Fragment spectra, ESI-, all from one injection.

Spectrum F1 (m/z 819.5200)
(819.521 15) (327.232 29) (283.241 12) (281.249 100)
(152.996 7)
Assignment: Fragments are those of a phosphatidylglycerol (or its isomer BMP). Mass fits PG 18:1_22:6, C46H77O10P, as [M-H]-. Chain lengths come from the fragments; sn-positions and double-bond positions are open. RT 735 s. Energy setting: 30.
Annotated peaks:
m/z 152.996 C3H6O5P-
m/z 281.249 C18H33O2-
m/z 819.521 C46H76O10P- precursor

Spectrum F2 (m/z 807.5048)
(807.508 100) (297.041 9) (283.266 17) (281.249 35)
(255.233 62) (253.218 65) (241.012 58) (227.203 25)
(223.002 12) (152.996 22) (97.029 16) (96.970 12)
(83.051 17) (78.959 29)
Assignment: Fragments are those of a phosphatidylinositol. Mass fits PI 32:1, C41H77O13P, as [M-H]-. Sum composition; the individual chains are not resolved. RT 736 s. Energy setting: 30.
Annotated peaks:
m/z 78.959 O3P-
m/z 83.051 C5H7O-
m/z 96.970 H2O4P-
m/z 97.029 C5H5O2-
m/z 152.996 C3H6O5P-
m/z 223.002 C6H8O7P-
m/z 227.203 C14H27O2-
m/z 241.012 C6H10O8P-
m/z 253.218 C16H29O2-
m/z 255.233 C16H31O2-
m/z 281.249 C18H33O2-
m/z 283.266 C18H35O2-
m/z 297.041 C16H9O6-
m/z 807.508 C41H76O13P- precursor

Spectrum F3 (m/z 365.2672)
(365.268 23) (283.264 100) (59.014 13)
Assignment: Composition C20H38NaO4-; not identified further. This ion alone may not settle the call. (p = 0.97). RT 737 s. Energy setting: 30.
Annotated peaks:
m/z 59.014 C2H3O2-
m/z 283.264 C18H35O2- loss of C2H3NaO2
m/z 365.268 C20H38NaO4- precursor

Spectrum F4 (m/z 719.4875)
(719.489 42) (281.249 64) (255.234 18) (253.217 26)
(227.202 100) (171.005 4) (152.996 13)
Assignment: Head-group and chain ions give phosphatidylglycerol (or its isomer BMP): PG 14:0_18:1, C38H73O10P, [M-H]-. Chain lengths come from the fragments; sn-positions and double-bond positions are open. RT 739 s. Energy setting: 30.
Annotated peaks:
m/z 152.996 C3H6O5P-
m/z 227.202 C14H27O2-
m/z 253.217 C16H29O2-
m/z 255.234 C16H31O2-
m/z 281.249 C18H33O2-
m/z 719.489 C38H72O10P- precursor

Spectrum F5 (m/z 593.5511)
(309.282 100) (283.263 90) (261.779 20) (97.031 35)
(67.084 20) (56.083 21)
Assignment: Composition C38H73O4-; not identified further. Likely class: Fatty Acyls. (p = 0.93). RT 740 s. Energy setting: 30.
Annotated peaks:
m/z 97.031 C5H5O2-
m/z 283.263 C18H35O2-
m/z 309.282 C20H37O2-

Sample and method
Species: Mus musculus
Acquired on: Thermo Q Exactive Plus Orbitrap
Study design: Mouse N2A cells lacking Piezo1 were transfected with an empty tdTomato vector (mock), TMEM120A or TMEM120B. Lipid profiles were compared to test whether TMEM120A changes cellular lipid content, which could explain its inhibition of PIEZO2 channels.
Preparation in this study: Cell pellets extracted with methyl-tert-butyl ether in HCl/methanol with SPLASH lipid standards; organic phase dried. Reversed-phase C18 LC (Vanquish Horizon), Q Exactive Plus, positive and negative modes, ddMS2.
Method: negative ionization, reversed phase lipidomics
Time: 48 hours after transfection
Material: Neuro2A cells
Strain: N2A Piezo1 knockout cell line
Data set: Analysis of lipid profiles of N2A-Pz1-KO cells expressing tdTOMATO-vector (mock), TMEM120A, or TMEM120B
